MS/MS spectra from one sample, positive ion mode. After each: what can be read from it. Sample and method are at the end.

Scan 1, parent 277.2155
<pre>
109.1011,100 "C8H13+";
91.0550,98 "C7H7+";
149.1307,91;
85.1016,69 "C6H13+";
55.0534,66 "C4H7+";
81.0706,62 "C6H9+";
67.0530,54;
161.1333,53;
133.1011,51 "C10H13+";
83.0483,48 "C5H7O+";
202.0872,47;
70.0729,46;
93.0696,44 "C7H9+";
137.0950,39 "C9H13O+";
159.1148,35;
277.2177,33 "precursor";
143.1187,30;
179.1041,28;
77.0385,23 "C6H5+";
194.9364,23;
123.1160,21 "C9H15+";
163.1111,18 "C11H15O+";
147.1154,17;
258.8786,17;
57.0697,16 "C4H9+";
119.0877,14;
43.0528,14;
150.1008,12;
199.9265,12;
161.1574,11;
117.0686,10;
105.0686,10;
56.9648,9;
145.1012,9 "C11H13+";
79.0533,8 "C6H7+";
95.0844,8 "C7H11+"
</pre>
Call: The ion is C18H29O2+. Retention 8.2 min.

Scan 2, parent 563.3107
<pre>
563.3121,100 "precursor";
414.2062,43 "C27H28NO3+";
545.3007,39 "C33H41N2O5+";
505.2708,33;
86.0962,20 "C5H12N+";
132.1015,20 "C6H14NO2+";
432.2161,20 "C27H30NO4+";
374.1719,8 "C21H26O6+•";
342.1475,5 "C23H20NO2+";
130.0639,5 "C9H8N+";
315.1592,4 "C19H23O4+";
396.1989,2;
365.3398,2;
340.1681,2 "C24H22NO+";
158.0968,2 "C11H12N+"
</pre>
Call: C33H43N2O6+; most likely C33H42N2O6 as [M+H]+. No structure assigned. Likely class: Naphthopyrans. Retention 9.1 min.

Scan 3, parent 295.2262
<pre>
277.2152,100 "C18H29O2+";
259.2061,41 "C18H27O+";
157.0863,34 "C8H13O3+";
107.0854,33 "C8H11+";
95.0855,31 "C7H11+";
81.0695,26 "C6H9+";
121.0993,24;
232.2132,24;
189.1255,22;
71.0843,22;
151.1107,21 "C10H15O+";
151.1451,20;
272.0874,17;
137.1295,14;
245.1539,13;
143.0870,13;
165.1250,12;
231.1742,12 "C16H23O+";
177.1626,12 "C13H21+";
181.1204,12;
163.1476,12 "C12H19+";
259.8629,12;
207.1383,11 "C13H19O2+";
171.1160,11;
179.1472,10;
123.0796,9 "C8H11O+";
135.1179,8;
133.0979,8;
174.0526,7;
221.1490,7;
123.1144,6;
203.1765,6;
200.9951,6;
241.8043,6;
141.0876,5;
171.8525,5
</pre>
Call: The ion is C18H31O3+. Retention 8.3 min.

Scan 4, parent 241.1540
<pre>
169.0972,100 "C8H13N2O2+";
137.0704,61 "C7H9N2O+";
124.0759,55 "C7H10NO+";
109.0404,50 "C5H5N2O+";
151.0860,44 "C8H11N2O+";
110.0485,34;
58.9596,30;
83.0586,28;
163.0851,26;
152.0933,23 "C8H12N2O+•";
96.0791,23;
223.1427,22 "C12H19N2O2+";
181.0983,20;
241.1570,18 "precursor";
195.1110,17;
95.0712,17;
177.1376,14 "C11H17N2+";
129.1378,13 "C7H17N2+";
164.0918,12;
191.1181,9 "C11H15N2O+";
81.0442,9 "C4H5N2+";
181.9898,6;
180.1303,5;
106.0624,4;
43.0414,4;
194.8772,4
</pre>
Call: C12H21N2O3+; most likely C12H20N2O3 as [M+H]+. No structure assigned. Likely class: Diazines. Retention 8.7 min.
Possible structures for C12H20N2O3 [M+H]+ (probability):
  0.19 Neohydroxyaspergillic Acid, CC(C)Cc1ncc(C(O)C(C)C)n(O)c1=O
  0.16 CCC(C)(O)c1cnc(CC(C)C)c(=O)n1O
  0.65 not listed

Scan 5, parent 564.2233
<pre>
241.1325,100 "C15H17N2O+";
546.2136,100 "C32H28N5O4+";
564.2236,97 "precursor";
269.1292,49;
405.1349,37;
518.2179,25 "C31H28N5O3+";
528.2020,8 "C32H26N5O3+";
213.1378,8 "C14H17N2+";
278.0901,7;
506.2715,7;
276.0751,7 "C16H10N3O2+";
242.1401,7 "C13H16N5+";
362.1258,7;
214.1408,5;
264.0764,5 "C15H10N3O2+";
547.2128,5;
71.0484,4 "C4H7O+";
290.0905,4 "C17H12N3O2+"
</pre>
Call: C32H30N5O5+; most likely C32H29N5O5 as [M+H]+. No structure assigned. Likely class: Pyrimidodiazepines. Retention 9.3 min.

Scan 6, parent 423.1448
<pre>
405.1353,100 "C25H17N4O2+";
175.0867,65 "C10H11N2O+";
423.1456,39 "precursor";
330.0877,37 "C19H12N3O3+";
157.0760,13 "C10H9N2+";
288.0777,8;
249.0656,8 "C15H9N2O2+";
130.0655,7 "C9H8N+";
278.0921,7 "C16H12N3O2+";
406.1171,6 "C25H16N3O3+";
158.0590,6 "C10H8NO+";
261.0675,5;
406.1344,5
</pre>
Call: C25H19N4O3+; most likely C25H18N4O3 as [M+H]+. No structure assigned. Retention 8.1 min.
Possible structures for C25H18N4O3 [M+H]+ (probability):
  0.44 Asperlicin E, O=C1c2ccccc2-n2c(nc3ccccc3c2=O)C2CC3(O)c4ccccc4NC3N12
  0.12 O=C1NC(CC23OC2Nc2ccccc23)c2nc3ccccc3c(=O)n2-c2ccccc21
  0.44 not listed

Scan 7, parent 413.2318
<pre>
355.1902,100 "C22H27O4+";
309.1829,92 "C21H25O2+";
337.1792,92 "C22H25O3+";
267.1753,85;
249.1638,58 "C19H21+";
413.2326,57 "precursor";
377.2118,51 "C25H29O3+";
223.1483,37 "C17H19+";
151.1100,32;
297.1828,32;
395.2172,30;
367.2256,28 "C24H31O3+";
327.1591,27 "C20H23O4+";
309.1470,26 "C20H21O3+";
298.1931,24 "C20H26O2+•";
167.0701,24 "C9H11O3+";
239.1429,20 "C17H19O+";
353.2075,19;
241.1581,19 "C17H21O+";
301.1527,19;
371.2233,17;
307.2031,17;
277.1582,16 "C20H21O+";
213.1299,15;
255.1727,14 "C18H23O+";
331.2042,13 "C24H27O+";
245.1161,13 "C15H17O3+";
310.1497,13;
246.1408,13 "C19H18+•";
325.2126,12;
127.0740,11;
395.1579,10;
349.2166,10 "C24H29O2+";
395.3539,9;
226.9940,9;
179.1038,9
</pre>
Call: The ion is C25H33O5+. Retention 8.3 min.
Possible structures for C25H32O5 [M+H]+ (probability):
  0.23 Hamigerone, CC(=O)CC1=C(C)C=C2CC(C)C(=O)C(C)C2C1C=C(C)C1OC1(C)C=CC(=O)O
  0.03 CCc1cc(C)cc(CC)c1C1=C(OC(C)=O)C2CC3(COC(C)(C)O3)CC2C1=O
  0.74 not listed

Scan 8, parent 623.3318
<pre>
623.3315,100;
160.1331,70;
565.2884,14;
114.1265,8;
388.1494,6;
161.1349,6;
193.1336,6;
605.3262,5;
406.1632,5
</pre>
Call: Unassigned. Retention 9.1 min.

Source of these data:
Species: Aspergillus section Flavi
MS platform: Agilent Quadrupole Time-of-Flight LC/MS
Extract: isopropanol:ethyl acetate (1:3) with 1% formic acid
Material: agar culture plugs
Medium: Czapek yeast agar (CYA)
Time: 7 days
Project: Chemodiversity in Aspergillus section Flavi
